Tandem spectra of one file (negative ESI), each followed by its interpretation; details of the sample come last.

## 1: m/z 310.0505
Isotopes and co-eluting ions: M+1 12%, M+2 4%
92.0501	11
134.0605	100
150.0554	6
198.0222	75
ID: Fragments: 198.0222 C8H8NO3S-, 134.0605 C8H8NO-, 92.0501 C6H6N-. Ion C12H12N3O5S-, likely [M-H]- of C12H13N3O5S; structure open. Likely class: Benzene and substituted derivatives. Retention 1.7 min. CE 35.
Possible structures for C12H13N3O5S [M-H]- (probability): N4-acetyl-5-hydroxysulfamethoxazole*, CC(=O)Nc1ccc(S(=O)(=O)Nc2cc(CO)on2)cc1 32% | COc1cc(NS(=O)(=O)c2ccc(NC(C)=O)cc2)no1 (in silico) 3% | other 65%

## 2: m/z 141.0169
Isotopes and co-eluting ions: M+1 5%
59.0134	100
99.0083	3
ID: Ion formula C4H6NaO4-; adduct and structure open. Another ion of the same compound would help confirm this. Retention 1.7 min. CE 35.

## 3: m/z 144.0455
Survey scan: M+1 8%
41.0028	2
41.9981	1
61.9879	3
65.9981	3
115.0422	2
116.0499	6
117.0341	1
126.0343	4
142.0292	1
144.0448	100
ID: Fragment formulas: 117.0341 C8H5O-, 116.0499 C8H6N-, 65.9981 C3NO-, 41.9981 CNO-, 41.0028 C2HO-. Ion formula C9H6NO-; adduct and structure open. Retention 1.7 min. CE 35.

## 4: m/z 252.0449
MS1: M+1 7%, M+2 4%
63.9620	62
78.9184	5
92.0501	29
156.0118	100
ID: Fragments: 156.0118 C6H6NO2S-, 92.0501 C6H6N-. Ion C10H10N3O3S-, likely [M-H]- of C10H11N3O3S; structure open. Likely class: Benzene and substituted derivatives. Retention 1.7 min. CE 35.

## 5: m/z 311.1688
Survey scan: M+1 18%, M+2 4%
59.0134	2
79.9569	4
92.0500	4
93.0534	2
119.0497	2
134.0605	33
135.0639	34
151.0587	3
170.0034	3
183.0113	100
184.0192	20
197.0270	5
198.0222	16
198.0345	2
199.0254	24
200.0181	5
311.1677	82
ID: Assigned ions: 197.0270 C9H9O3S-, 183.0113 C8H7O3S-. Ion C17H27O3S-, likely [M-H]- of C17H28O3S; structure open. Likely class: Benzene and substituted derivatives. Retention 1.7 min. CE 35.
Possible structures for C17H28O3S [M-H]- (probability): 4-undecan-2-ylbenzenesulfonic acid, CCCCCCCCCC(C)c1ccc(S(=O)(=O)O)cc1 5% | 4-undecan-3-ylbenzenesulfonic acid, CCCCCCCCC(CC)c1ccc(S(=O)(=O)O)cc1 5% | 4-undecan-6-ylbenzenesulfonic acid, CCCCCC(CCCCC)c1ccc(S(=O)(=O)O)cc1 3% | other 87%

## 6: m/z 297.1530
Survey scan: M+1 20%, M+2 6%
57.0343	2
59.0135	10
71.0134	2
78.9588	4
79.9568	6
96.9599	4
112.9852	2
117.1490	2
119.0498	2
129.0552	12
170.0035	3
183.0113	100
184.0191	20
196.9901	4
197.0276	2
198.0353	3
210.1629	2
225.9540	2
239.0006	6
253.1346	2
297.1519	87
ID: Assigned ions: 183.0113 C8H7O3S-, 129.0552 C6H9O3-, 59.0135 C2H3O2-. Ion C16H25O3S-, likely [M-H]- of C16H26O3S; structure open. Likely class: Benzene and substituted derivatives. Retention 1.7 min. CE 35.
Possible structures for C16H26O3S [M-H]- (probability): 4-decan-3-ylbenzenesulfonic acid, CCCCCCCC(CC)c1ccc(S(=O)(=O)O)cc1 11% | 4-decan-2-ylbenzenesulfonic acid, CCCCCCCCC(C)c1ccc(S(=O)(=O)O)cc1 7% | 4-decylbenzenesulfonic acid, CCCCCCCCCCc1ccc(S(=O)(=O)O)cc1 5% | 4-decan-5-ylbenzenesulfonic acid, CCCCCC(CCCC)c1ccc(S(=O)(=O)O)cc1 4% | C10-LAS, CCCCCCC(CCC)c1ccc(S(=O)(=O)O)cc1 4% | other 69%

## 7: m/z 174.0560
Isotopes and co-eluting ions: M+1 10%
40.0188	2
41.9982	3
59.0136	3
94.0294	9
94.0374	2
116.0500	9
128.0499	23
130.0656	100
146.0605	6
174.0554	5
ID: Assigned ions: 130.0656 C9H8N-, 128.0499 C9H6N-, 116.0500 C8H6N-, 94.0294 C5H4NO-. Ion formula C10H8NO2-; adduct and structure open. Likely class: Indoles and derivatives. Retention 1.7 min. CE 35.

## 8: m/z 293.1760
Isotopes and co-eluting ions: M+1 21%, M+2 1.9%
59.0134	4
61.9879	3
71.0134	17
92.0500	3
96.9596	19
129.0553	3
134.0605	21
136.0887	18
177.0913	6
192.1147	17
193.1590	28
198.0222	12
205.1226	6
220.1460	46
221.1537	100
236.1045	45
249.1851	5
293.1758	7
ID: Fragment formulas: 221.1537 C14H21O2-, 193.1590 C13H21O-. Ion formula C17H25O4-; adduct and structure open. Likely class: Prenol lipids. Retention 1.7 min. CE 35.

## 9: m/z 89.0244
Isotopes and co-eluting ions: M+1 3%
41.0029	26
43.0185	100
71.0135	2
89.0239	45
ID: Main product ions: 43.0185 C2H3O-, 41.0029 C2HO-. Ion formula C3H5O3-; adduct and structure open. Retention 1.7 min. CE 35.

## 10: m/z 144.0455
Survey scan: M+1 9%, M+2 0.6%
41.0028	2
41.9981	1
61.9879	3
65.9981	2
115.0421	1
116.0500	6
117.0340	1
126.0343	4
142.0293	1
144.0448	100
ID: Main product ions: 117.0340 C8H5O-, 116.0500 C8H6N-, 65.9981 C3NO-, 41.9981 CNO-, 41.0028 C2HO-. Ion formula C9H6NO-; adduct and structure open. Retention 1.8 min. CE 35.

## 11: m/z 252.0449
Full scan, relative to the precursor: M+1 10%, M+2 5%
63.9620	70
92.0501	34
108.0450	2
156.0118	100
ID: Ion C10H10N3O3S-, likely [M-H]- of C10H11N3O3S; structure open. Likely class: Benzene and substituted derivatives. Retention 1.8 min. CE 35.

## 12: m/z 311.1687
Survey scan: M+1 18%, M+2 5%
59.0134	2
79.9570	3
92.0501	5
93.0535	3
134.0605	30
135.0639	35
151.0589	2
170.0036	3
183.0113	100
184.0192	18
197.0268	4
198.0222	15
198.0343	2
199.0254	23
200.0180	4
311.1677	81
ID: Ion C17H27O3S-, likely [M-H]- of C17H28O3S; structure open. Likely class: Benzene and substituted derivatives. Retention 1.8 min. CE 35.
Possible structures for C17H28O3S [M-H]- (probability): 4-undecan-2-ylbenzenesulfonic acid, CCCCCCCCCC(C)c1ccc(S(=O)(=O)O)cc1 5% | 4-undecan-3-ylbenzenesulfonic acid, CCCCCCCCC(CC)c1ccc(S(=O)(=O)O)cc1 5% | 4-undecan-6-ylbenzenesulfonic acid, CCCCCC(CCCCC)c1ccc(S(=O)(=O)O)cc1 3% | other 87%

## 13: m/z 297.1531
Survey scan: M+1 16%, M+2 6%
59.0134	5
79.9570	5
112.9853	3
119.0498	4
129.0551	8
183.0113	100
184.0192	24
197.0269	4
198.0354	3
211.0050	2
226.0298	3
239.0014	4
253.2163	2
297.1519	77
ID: Ion C16H25O3S-, likely [M-H]- of C16H26O3S; structure open. Likely class: Benzene and substituted derivatives. Retention 1.8 min. CE 35.
Possible structures for C16H26O3S [M-H]- (probability): 4-decan-3-ylbenzenesulfonic acid, CCCCCCCC(CC)c1ccc(S(=O)(=O)O)cc1 11% | 4-decan-2-ylbenzenesulfonic acid, CCCCCCCCC(C)c1ccc(S(=O)(=O)O)cc1 7% | 4-decylbenzenesulfonic acid, CCCCCCCCCCc1ccc(S(=O)(=O)O)cc1 5% | 4-decan-5-ylbenzenesulfonic acid, CCCCCC(CCCC)c1ccc(S(=O)(=O)O)cc1 4% | C10-LAS, CCCCCCC(CCC)c1ccc(S(=O)(=O)O)cc1 4% | other 69%

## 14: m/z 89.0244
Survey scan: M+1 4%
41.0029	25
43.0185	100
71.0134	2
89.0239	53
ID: Peaks explained: 43.0185 C2H3O-, 41.0029 C2HO-. Ion formula C3H5O3-; adduct and structure open. Retention 1.8 min. CE 35.

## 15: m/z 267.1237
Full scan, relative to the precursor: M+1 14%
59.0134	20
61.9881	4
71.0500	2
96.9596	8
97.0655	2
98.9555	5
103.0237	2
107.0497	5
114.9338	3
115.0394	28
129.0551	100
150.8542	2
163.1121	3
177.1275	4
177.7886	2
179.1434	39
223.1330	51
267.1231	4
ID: Assigned ions: 223.1330 C13H19O3-, 179.1434 C12H19O-, 129.0551 C6H9O3-. Ion C14H19O5-, likely [M-H]- of C14H20O5; structure open. Retention 1.8 min. CE 35.
Possible structures for C14H20O5 [M-H]- (probability): CCCCCc1oc(CCC(=O)O)c(C(=O)O)c1C 43% | 2-(2-carboxyethyl)-4,5-dipropylfuran-3-carboxylic acid, CCCc1oc(CCC(=O)O)c(C(=O)O)c1CCC 4% | other 53%

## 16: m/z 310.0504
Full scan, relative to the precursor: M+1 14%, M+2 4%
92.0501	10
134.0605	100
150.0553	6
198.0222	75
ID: Peaks explained: 198.0222 C8H8NO3S-, 134.0605 C8H8NO-, 92.0501 C6H6N-. Ion C12H12N3O5S-, likely [M-H]- of C12H13N3O5S; structure open. Likely class: Benzene and substituted derivatives. Retention 1.9 min. CE 35.
Possible structures for C12H13N3O5S [M-H]- (probability): N4-acetyl-5-hydroxysulfamethoxazole*, CC(=O)Nc1ccc(S(=O)(=O)Nc2cc(CO)on2)cc1 32% | COc1cc(NS(=O)(=O)c2ccc(NC(C)=O)cc2)no1 (in silico) 3% | other 65%

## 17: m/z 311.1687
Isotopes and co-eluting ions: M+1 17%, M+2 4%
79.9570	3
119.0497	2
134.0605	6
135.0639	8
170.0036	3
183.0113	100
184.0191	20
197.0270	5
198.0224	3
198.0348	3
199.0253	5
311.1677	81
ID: Fragment formulas: 197.0270 C9H9O3S-, 183.0113 C8H7O3S-. Ion C17H27O3S-, likely [M-H]- of C17H28O3S; structure open. Likely class: Benzene and substituted derivatives. Retention 1.9 min. CE 35.
Possible structures for C17H28O3S [M-H]- (probability): 4-undecan-3-ylbenzenesulfonic acid, CCCCCCCCC(CC)c1ccc(S(=O)(=O)O)cc1 13% | 4-undecan-6-ylbenzenesulfonic acid, CCCCCC(CCCCC)c1ccc(S(=O)(=O)O)cc1 11% | C11-LAS, CCCCCCC(CCCC)c1ccc(S(=O)(=O)O)cc1 7% | 4-undecan-2-ylbenzenesulfonic acid, CCCCCCCCCC(C)c1ccc(S(=O)(=O)O)cc1 7% | other 62%

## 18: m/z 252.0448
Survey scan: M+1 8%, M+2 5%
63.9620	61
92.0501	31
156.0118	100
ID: Assigned ions: 156.0118 C6H6NO2S-, 92.0501 C6H6N-. Ion C10H10N3O3S-, likely [M-H]- of C10H11N3O3S; structure open. Likely class: Benzene and substituted derivatives. Retention 1.9 min. CE 35.

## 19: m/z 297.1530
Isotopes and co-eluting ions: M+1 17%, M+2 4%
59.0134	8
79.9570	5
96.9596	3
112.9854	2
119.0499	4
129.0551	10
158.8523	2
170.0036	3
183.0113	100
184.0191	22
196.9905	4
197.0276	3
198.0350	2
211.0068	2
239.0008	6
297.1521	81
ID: Fragment formulas: 183.0113 C8H7O3S-, 129.0551 C6H9O3-, 59.0134 C2H3O2-. Ion C16H25O3S-, likely [M-H]- of C16H26O3S; structure open. Likely class: Benzene and substituted derivatives. Retention 1.9 min. CE 35.
Possible structures for C16H26O3S [M-H]- (probability): 4-decan-3-ylbenzenesulfonic acid, CCCCCCCC(CC)c1ccc(S(=O)(=O)O)cc1 11% | 4-decan-2-ylbenzenesulfonic acid, CCCCCCCCC(C)c1ccc(S(=O)(=O)O)cc1 7% | 4-decylbenzenesulfonic acid, CCCCCCCCCCc1ccc(S(=O)(=O)O)cc1 5% | 4-decan-5-ylbenzenesulfonic acid, CCCCCC(CCCC)c1ccc(S(=O)(=O)O)cc1 4% | C10-LAS, CCCCCCC(CCC)c1ccc(S(=O)(=O)O)cc1 4% | other 69%

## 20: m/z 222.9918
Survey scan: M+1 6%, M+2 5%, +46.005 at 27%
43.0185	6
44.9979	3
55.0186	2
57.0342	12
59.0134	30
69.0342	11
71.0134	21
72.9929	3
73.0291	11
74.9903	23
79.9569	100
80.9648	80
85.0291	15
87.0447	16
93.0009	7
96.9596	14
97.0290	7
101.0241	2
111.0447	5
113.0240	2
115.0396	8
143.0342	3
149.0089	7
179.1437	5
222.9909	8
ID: Peaks explained: 80.9648 HO3S-, 74.9903 C2H3OS-, 59.0134 C2H3O2-. Ion C6H7O7S-, likely [M-H]- of C6H8O7S; structure open. Retention 1.9 min. CE 35.

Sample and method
Species: Homo sapiens
Mass spectrometer: Thermo Orbitrap Fusion Lumos Tribrid
This injection: method: HILIC negative; time: day 28 after CAR T infusion; treatment: CD19 CAR T cell therapy; clinical group: leukemia, short-term responder to CD19 CAR T therapy; material: bone marrow serum; outcome: Short term responders
Dataset: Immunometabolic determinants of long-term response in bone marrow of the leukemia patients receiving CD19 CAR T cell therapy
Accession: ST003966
